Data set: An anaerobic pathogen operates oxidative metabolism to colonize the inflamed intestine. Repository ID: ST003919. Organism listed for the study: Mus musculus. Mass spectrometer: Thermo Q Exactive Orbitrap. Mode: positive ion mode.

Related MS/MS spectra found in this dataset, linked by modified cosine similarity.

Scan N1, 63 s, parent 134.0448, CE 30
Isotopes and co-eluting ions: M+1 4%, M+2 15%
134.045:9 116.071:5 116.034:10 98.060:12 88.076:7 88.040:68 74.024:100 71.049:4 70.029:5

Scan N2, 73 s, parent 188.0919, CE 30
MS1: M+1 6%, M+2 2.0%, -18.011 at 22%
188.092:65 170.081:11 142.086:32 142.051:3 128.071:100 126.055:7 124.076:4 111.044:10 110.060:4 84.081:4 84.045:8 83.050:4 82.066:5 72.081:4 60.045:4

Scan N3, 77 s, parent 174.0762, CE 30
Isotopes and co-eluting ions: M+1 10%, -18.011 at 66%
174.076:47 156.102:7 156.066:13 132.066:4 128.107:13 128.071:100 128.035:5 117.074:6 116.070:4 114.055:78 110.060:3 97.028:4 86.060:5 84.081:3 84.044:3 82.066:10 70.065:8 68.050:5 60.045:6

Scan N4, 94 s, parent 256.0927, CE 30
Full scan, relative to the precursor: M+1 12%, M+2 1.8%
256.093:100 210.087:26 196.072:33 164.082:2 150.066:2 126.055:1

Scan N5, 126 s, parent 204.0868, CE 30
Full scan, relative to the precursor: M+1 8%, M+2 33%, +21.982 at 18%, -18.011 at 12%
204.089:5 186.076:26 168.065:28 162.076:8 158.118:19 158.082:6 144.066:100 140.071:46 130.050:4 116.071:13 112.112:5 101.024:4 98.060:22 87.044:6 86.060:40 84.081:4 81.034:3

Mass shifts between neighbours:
N1 to N3: +40.031, +C3H4
N1 to N2: +54.047, +C4H6
N3 to N4: +82.017, +C3H2N2O
N2 to N5: +15.995, +O

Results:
N1: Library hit: Aspartic acid; C4H7NO4; [M+H]+; NC(CC(=O)O)C(=O)O. Belongs to Organic acids and derivatives > Carboxylic acids and derivatives.
N3: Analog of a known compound (CCNC(CC(=O)O)C(=O)O); mass difference +12.0000, +C. So [M+H]+ of C7H11NO4. Treat the relationship as a lead only.
N2: Composition C8H14NO4+; not identified further. Estimated probability 1.00.
N4: Composition C10H14N3O5+; not identified further. Estimated probability 0.99.
N5: Ion C8H14NO5+, likely [M+H]+ of C8H13NO5; structure open. Class: Carboxylic acids and derivatives.
